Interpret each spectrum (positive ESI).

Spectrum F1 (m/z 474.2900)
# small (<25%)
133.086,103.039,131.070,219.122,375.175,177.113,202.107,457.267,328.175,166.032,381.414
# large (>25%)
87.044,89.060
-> Likely formula C20H40O11 ([M+NH4]+, ion C20H44NO11+). Class: Organooxygen compounds. Elutes at 132 s.
Ranked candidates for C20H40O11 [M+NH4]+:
- 0.23 CC(=O)OCCOCCOCCOCCOCCOCCOCCOCCOCCO (in silico)
- 0.77 none of these
Peaks:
- 87.044 C4H7O2+
- 89.060 C4H9O2+
- 103.039 C4H7O3+
- 133.086 C6H13O3+

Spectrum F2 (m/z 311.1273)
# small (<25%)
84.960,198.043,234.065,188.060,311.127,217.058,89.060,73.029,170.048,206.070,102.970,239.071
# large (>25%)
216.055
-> No annotation. Elutes at 61 s.

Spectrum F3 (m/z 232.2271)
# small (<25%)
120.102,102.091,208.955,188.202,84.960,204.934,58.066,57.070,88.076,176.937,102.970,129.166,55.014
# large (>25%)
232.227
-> Likely formula C13H30NO2 ([M]+, ion C13H30NO2+). Class: Organonitrogen compounds. Elutes at 147 s.
Ranked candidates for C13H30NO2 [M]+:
- 0.42 bis(2-hydroxyethyl)-methyl-octylazanium, CCCCCCCC[N+](C)(CCO)CCO
- 0.58 none of these
Peaks:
- 57.070 C4H9+
- 58.066 C3H8N+
- 88.076 C4H10NO+
- 102.091 C5H12NO+
- 120.102 C5H14NO2+
- 188.202 C11H26NO+
- 232.227 C13H30NO2+ precursor

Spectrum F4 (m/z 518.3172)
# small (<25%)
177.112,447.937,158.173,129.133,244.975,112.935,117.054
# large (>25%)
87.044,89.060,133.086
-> Likely formula C22H44O12 ([M+NH4]+, ion C22H48NO12+). Class: Carboxylic acids and derivatives. Elutes at 137 s.
Ranked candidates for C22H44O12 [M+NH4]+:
- 0.21 CC(=O)OCCOCCOCCOCCOCCOCCOCCOCCOCCOCCO (in silico)
- 0.03 COC(=O)CCOCCOCCOCCOCCOCCOCCOCCOCCOCCO
- 0.76 none of these
Peaks:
- 87.044 C4H7O2+
- 89.060 C4H9O2+
- 117.054 C5H9O3+
- 133.086 C6H13O3+
- 177.112 C8H17O4+

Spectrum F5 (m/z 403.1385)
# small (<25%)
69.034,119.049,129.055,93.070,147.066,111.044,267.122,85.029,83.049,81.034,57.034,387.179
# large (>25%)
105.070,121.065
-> Ion C21H23O8+; neutral C21H22O8, RDBE 11; structure open. Elutes at 212 s.
Peaks:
- 69.034 C4H5O+
- 93.070 C7H9+
- 105.070 C8H9+
- 119.049 C8H7O+
- 121.065 C8H9O+
- 129.055 C6H9O3+
- 147.066 C6H11O4+

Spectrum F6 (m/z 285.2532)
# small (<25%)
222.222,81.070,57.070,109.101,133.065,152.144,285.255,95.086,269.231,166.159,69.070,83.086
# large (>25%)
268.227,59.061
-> The ion is C16H33N2O2+. Elutes at 200 s.
Ranked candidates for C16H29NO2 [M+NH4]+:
- 0.18 15-cyanopentadecanoic acid, N#CCCCCCCCCCCCCCCC(=O)O
- 0.82 none of these
Peaks:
- 57.070 C4H9+
- 59.061 C2H7N2+
- 69.070 C5H9+
- 81.070 C6H9+
- 83.086 C6H11+
- 95.086 C7H11+
- 109.101 C8H13+
- 133.065 C9H9O+
- 152.144 C10H18N+
- 166.159 C11H20N+
- 222.222 C15H28N+
- 268.227 C16H30NO2+
- 285.255 C16H33N2O2+ precursor

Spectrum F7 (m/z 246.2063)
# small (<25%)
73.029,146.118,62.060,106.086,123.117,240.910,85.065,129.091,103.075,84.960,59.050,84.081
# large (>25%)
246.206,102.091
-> The ion is C13H28NO3+. Elutes at 25 s.
Peaks:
- 62.060 C2H8NO+
- 73.029 C3H5O2+
- 85.065 C5H9O+
- 102.091 C5H12NO+
- 103.075 C5H11O2+
- 106.086 C4H12NO2+
- 123.117 C9H15+
- 129.091 C7H13O2+
- 146.118 C7H16NO2+
- 246.206 C13H28NO3+ precursor

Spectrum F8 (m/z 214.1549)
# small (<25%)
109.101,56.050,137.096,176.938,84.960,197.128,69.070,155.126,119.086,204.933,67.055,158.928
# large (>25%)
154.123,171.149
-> Tentative composition C10H20N3O2+. Elutes at 87 s.
Ranked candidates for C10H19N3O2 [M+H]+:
- 0.12 2-[1-(aminomethyl)cyclohexyl]-N-carbamoylacetamide, NCC1(CC(=O)NC(N)=O)CCCCC1
- 0.07 6-[(4S,5R)-5-methyl-2-oxoimidazolidin-4-yl]hexanamide, CC1NC(=O)NC1CCCCCC(N)=O
- 0.81 none of these
Peaks:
- 56.050 C3H6N+
- 69.070 C5H9+
- 109.101 C8H13+
- 137.096 C9H13O+
- 154.123 C9H16NO+
- 171.149 C9H19N2O+
- 197.128 C10H17N2O2+

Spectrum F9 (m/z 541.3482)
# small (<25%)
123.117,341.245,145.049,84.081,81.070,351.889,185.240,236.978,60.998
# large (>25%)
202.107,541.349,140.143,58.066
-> Likely formula C28H48N2O8 ([M+H]+, ion C28H49N2O8+). Elutes at 112 s.
Ranked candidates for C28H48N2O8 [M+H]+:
- 0.16 CC1(C)CC(OC(=O)CCC(=O)OCCOC(=O)CCC(=O)OC2CC(C)(C)NC(C)(C)C2)CC(C)(C)N1 (in silico)
- 0.84 none of these
Peaks:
- 58.066 C3H8N+
- 81.070 C6H9+
- 84.081 C5H10N+
- 123.117 C9H15+
- 140.143 C9H18N+
- 145.049 C6H9O4+
- 202.107 C9H16NO4+
- 341.245 C18H33N2O4+
- 541.349 C28H49N2O8+ precursor

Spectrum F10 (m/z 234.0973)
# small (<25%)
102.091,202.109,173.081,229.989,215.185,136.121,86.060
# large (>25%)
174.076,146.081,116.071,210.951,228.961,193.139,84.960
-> The ion is C9H16NO6+. Class: Carboxylic acids and derivatives. Elutes at 121 s.
Peaks:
- 86.060 C4H8NO+
- 102.091 C5H12NO+
- 116.071 C5H10NO2+
- 146.081 C6H12NO3+
- 173.081 C8H13O4+
- 174.076 C7H12NO4+

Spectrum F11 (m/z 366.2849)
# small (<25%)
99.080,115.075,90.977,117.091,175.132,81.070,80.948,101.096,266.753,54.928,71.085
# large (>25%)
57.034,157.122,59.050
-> Likely formula C18H36O6 ([M+NH4]+, ion C18H40NO6+). Elutes at 206 s.
Ranked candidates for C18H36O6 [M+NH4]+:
- 0.38 C=CCOCC(C)OCC(C)OCC(C)OCC(C)OCC(C)O
- 0.17 C=CCOC(C)COC(C)COC(C)COC(C)COC(C)CO
- 0.16 CC1COC(C)COC(C)COC(C)COC(C)COC(C)CO1
- 0.29 none of these
Peaks:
- 57.034 C3H5O+
- 59.050 C3H7O+
- 81.070 C6H9+
- 99.080 C6H11O+
- 115.075 C6H11O2+
- 117.091 C6H13O2+
- 157.122 C9H17O2+

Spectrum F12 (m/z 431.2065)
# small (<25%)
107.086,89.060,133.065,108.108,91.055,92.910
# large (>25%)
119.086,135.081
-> The ion is C24H31O7+. Elutes at 188 s.
Peaks:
- 107.086 C8H11+
- 119.086 C9H11+
- 133.065 C9H9O+
- 135.081 C9H11O+

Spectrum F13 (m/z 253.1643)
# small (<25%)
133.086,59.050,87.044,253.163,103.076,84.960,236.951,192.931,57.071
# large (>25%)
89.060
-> Likely formula C11H24O6 ([M+H]+, ion C11H25O6+). Class: Organooxygen compounds. Elutes at 92 s.
Ranked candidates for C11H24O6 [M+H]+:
- 0.11 CC(CO)OCCOCCOCCOCCO (in silico)
- 0.89 none of these
Peaks:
- 59.050 C3H7O+
- 87.044 C4H7O2+
- 89.060 C4H9O2+
- 133.086 C6H13O3+
- 253.163 C11H25O6+ precursor

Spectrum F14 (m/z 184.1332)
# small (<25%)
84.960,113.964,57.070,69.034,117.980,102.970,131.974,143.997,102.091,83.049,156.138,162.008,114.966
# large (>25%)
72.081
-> The ion is C10H18NO2+. Class: Carboxylic acids and derivatives. Elutes at 109 s.
Peaks:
- 57.070 C4H9+
- 69.034 C4H5O+
- 72.081 C4H10N+
- 83.049 C5H7O+
- 102.091 C5H12NO+
- 156.138 C9H18NO+

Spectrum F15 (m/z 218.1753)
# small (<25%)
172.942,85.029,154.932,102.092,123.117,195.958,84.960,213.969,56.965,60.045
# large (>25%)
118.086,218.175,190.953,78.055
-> Likely formula C11H23NO3 ([M+H]+, ion C11H24NO3+). Elutes at 23 s.
Ranked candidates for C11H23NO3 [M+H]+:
- 0.06 CC1(C)CC(O)CC(C)(C)N1CC(O)O (in silico)
- 0.04 CC1(C)CC(O)CC(C)(CO)N1CCO (in silico)
- 0.03 1-(2-hydroxyethoxy)-2,2,6,6-tetramethylpiperidin-4-ol, CC1(C)CC(O)CC(C)(C)N1OCCO
- 0.87 none of these
Peaks:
- 60.045 C2H6NO+
- 78.055 C2H8NO2+
- 85.029 C4H5O2+
- 102.092 C5H12NO+
- 118.086 C5H12NO2+
- 123.117 C9H15+
- 218.175 C11H24NO3+ precursor

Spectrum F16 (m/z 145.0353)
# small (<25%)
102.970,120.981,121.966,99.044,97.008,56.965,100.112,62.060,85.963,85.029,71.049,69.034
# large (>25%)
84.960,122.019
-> No confident match or formula. Elutes at 30 s.

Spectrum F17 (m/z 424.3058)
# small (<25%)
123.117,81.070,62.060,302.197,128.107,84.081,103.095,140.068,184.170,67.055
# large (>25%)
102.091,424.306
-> The ion is C24H42NO5+. Elutes at 198 s.
Peaks:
- 62.060 C2H8NO+
- 81.070 C6H9+
- 102.091 C5H12NO+
- 123.117 C9H15+
- 128.107 C7H14NO+
- 302.197 C15H28NO5+
- 424.306 C24H42NO5+ precursor

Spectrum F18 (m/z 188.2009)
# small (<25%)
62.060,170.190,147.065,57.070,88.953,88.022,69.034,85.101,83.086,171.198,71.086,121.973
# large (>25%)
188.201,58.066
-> Likely formula C11H25NO ([M+H]+, ion C11H26NO+). Elutes at 179 s.
Peaks:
- 58.066 C3H8N+
- 62.060 C2H8NO+
- 170.190 C11H24N+
- 188.201 C11H26NO+ precursor

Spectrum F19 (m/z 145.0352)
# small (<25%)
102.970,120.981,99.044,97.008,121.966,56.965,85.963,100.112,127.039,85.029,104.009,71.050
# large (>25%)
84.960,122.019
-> Not annotated. Elutes at 74 s.

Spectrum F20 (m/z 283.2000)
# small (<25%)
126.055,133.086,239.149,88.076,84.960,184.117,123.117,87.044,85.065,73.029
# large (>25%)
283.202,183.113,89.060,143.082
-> Likely formula C15H26N2O3 ([M+H]+, ion C15H27N2O3+). Elutes at 29 s.
Ranked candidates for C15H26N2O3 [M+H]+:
- 0.14 CC1(C)CC(O)CC(C)(C)N1CCN1C(=O)CCC1=O (in silico)
- 0.86 none of these
Peaks:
- 88.076 C4H10NO+
- 126.055 C6H8NO2+
- 143.082 C6H11N2O2+
- 183.113 C9H15N2O2+
- 283.202 C15H27N2O3+ precursor

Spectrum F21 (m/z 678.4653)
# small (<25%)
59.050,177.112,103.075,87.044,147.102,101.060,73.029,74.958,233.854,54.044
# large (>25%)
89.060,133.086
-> Likely formula C31H64O14 ([M+NH4]+, ion C31H68NO14+). Class: Organooxygen compounds. Elutes at 168 s.
Peaks:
- 59.050 C3H7O+
- 73.029 C3H5O2+
- 87.044 C4H7O2+
- 89.060 C4H9O2+
- 101.060 C5H9O2+
- 103.075 C5H11O2+
- 133.086 C6H13O3+
- 147.102 C7H15O3+
- 177.112 C8H17O4+

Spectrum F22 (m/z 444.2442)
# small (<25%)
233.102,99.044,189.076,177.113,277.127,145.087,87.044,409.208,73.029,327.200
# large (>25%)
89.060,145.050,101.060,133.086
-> Likely formula C18H34O11 ([M+NH4]+, ion C18H38NO11+). Elutes at 121 s.
Ranked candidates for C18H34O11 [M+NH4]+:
- 0.15 O=C(O)CCC(=O)OCCOCCOCCOCCOCCOCCOCCO (in silico)
- 0.85 none of these
Peaks:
- 73.029 C3H5O2+
- 87.044 C4H7O2+
- 89.060 C4H9O2+
- 99.044 C5H7O2+
- 101.060 C5H9O2+
- 133.086 C6H13O3+
- 145.050 C6H9O4+
- 145.087 C7H13O3+
- 177.113 C8H17O4+
- 189.076 C8H13O5+
- 233.102 C10H17O6+
- 327.200 C14H31O8+
- 409.208 C18H33O10+

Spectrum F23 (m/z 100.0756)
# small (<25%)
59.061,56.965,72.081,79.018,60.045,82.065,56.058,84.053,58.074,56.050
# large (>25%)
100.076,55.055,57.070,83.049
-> The ion is C5H10NO+. Elutes at 151 s.
Peaks:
- 55.055 C4H7+
- 57.070 C4H9+
- 72.081 C4H10N+
- 83.049 C5H7O+
- 100.076 C5H10NO+ precursor

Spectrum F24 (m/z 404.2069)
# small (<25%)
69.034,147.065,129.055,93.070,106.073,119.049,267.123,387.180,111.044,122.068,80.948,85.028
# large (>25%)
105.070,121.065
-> Likely formula C22H26O6 ([M+NH4]+, ion C22H30NO6+). Elutes at 213 s.
Ranked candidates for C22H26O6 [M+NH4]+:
- 0.47 Cc1ccc(C2OC3COC(c4ccc(C)cc4)OC3C(C(O)CO)O2)cc1
- 0.09 Cc1ccc(C2OCC(C(O)C(O)C3COC(c4ccc(C)cc4)O3)O2)cc1
- 0.04 Cc1ccccc1C1OC2COC(c3ccccc3C)OC2C(C(O)CO)O1
- 0.03 Cc1ccc(C2OCC(C3OC(c4ccc(C)cc4)OC3C(O)CO)O2)cc1
- 0.37 none of these
Peaks:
- 69.034 C4H5O+
- 93.070 C7H9+
- 105.070 C8H9+
- 121.065 C8H9O+
- 129.055 C6H9O3+
- 147.065 C6H11O4+

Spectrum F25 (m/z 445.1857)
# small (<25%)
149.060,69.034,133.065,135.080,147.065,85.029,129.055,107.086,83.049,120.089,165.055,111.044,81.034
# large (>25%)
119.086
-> The ion is C24H29O8+. Elutes at 193 s.
Peaks:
- 69.034 C4H5O+
- 85.029 C4H5O2+
- 119.086 C9H11+
- 133.065 C9H9O+
- 135.080 C9H11O+
- 147.065 C6H11O4+
- 149.060 C9H9O2+

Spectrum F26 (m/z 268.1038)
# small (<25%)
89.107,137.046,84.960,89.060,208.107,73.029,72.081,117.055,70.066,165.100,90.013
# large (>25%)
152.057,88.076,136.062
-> Likely formula C10H13N5O4 ([M+H]+, ion C10H14N5O4+). Class: Purine nucleosides. Elutes at 23 s.
Ranked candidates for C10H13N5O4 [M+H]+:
- 0.14 NC1=NC(=O)C2N=CN(C3CC(O)C(CO)O3)C2=N1
- 0.04 Adenosine, Nc1ncnc2c1ncn2C1OC(CO)C(O)C1O
- 0.04 Oxetanocin G, N=c1nc(O)c2ncn(C3OC(CO)C3CO)c2[nH]1
- 0.78 none of these
Peaks:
- 72.081 C4H10N+
- 73.029 C3H5O2+
- 88.076 C4H10NO+
- 89.060 C4H9O2+
- 117.055 C5H9O3+
- 136.062 C5H6N5+
- 137.046 C5H5N4O+
- 152.057 C5H6N5O+

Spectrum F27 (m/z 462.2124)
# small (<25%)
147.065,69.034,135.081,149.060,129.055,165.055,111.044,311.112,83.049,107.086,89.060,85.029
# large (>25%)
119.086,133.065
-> Likely formula C24H28O8 ([M+NH4]+, ion C24H32NO8+). Elutes at 193 s.
Peaks:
- 69.034 C4H5O+
- 83.049 C5H7O+
- 85.029 C4H5O2+
- 89.060 C4H9O2+
- 107.086 C8H11+
- 111.044 C6H7O2+
- 119.086 C9H11+
- 129.055 C6H9O3+
- 133.065 C9H9O+
- 135.081 C9H11O+
- 147.065 C6H11O4+
- 149.060 C9H9O2+
- 165.055 C9H9O3+
- 311.112 C15H19O7+

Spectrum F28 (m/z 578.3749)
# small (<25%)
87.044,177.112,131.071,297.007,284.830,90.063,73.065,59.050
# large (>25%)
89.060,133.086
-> Likely formula C25H52O13 ([M+NH4]+, ion C25H56NO13+). Elutes at 134 s.
Ranked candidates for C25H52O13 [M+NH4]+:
- 0.19 COCCOCCOCCOCCOCCOCCOCCOCCOCCOCCOCCOCCO
- 0.11 CC(O)COCCOCCOCCOCCOCCOCCOCCOCCOCCOCCOCCO
- 0.70 none of these
Peaks:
- 87.044 C4H7O2+
- 89.060 C4H9O2+
- 133.086 C6H13O3+
- 177.112 C8H17O4+

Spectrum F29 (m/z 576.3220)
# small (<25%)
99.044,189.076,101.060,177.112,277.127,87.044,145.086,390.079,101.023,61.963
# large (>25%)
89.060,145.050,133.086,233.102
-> Likely formula C24H46O14 ([M+NH4]+, ion C24H50NO14+). Elutes at 132 s.
Ranked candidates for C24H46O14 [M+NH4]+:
- 0.16 O=C(O)CCC(=O)OCCOCCOCCOCCOCCOCCOCCOCCOCCOCCO (in silico)
- 0.84 none of these
Peaks:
- 87.044 C4H7O2+
- 89.060 C4H9O2+
- 99.044 C5H7O2+
- 101.060 C5H9O2+
- 133.086 C6H13O3+
- 145.050 C6H9O4+
- 145.086 C7H13O3+
- 177.112 C8H17O4+
- 189.076 C8H13O5+
- 233.102 C10H17O6+
- 277.127 C12H21O7+

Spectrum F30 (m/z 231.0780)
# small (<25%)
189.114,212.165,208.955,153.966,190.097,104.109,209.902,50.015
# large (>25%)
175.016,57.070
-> Likely formula C10H15O4P ([M+H]+, ion C10H16O4P+). Elutes at 189 s.
Ranked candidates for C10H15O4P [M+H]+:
- 0.10 (4-tert-butylphenyl) dihydrogen phosphate, CC(C)(C)c1ccc(OP(=O)(O)O)cc1
- 0.90 none of these
Peaks:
- 57.070 C4H9+
- 175.016 C6H8O4P+

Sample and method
Source given for the study: environmental samples
MS platform: Q Exactive
Preparation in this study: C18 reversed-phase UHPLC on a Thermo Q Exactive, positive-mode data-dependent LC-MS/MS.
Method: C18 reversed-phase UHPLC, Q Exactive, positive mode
Project: EMP 500 Metabolomics
Keywords: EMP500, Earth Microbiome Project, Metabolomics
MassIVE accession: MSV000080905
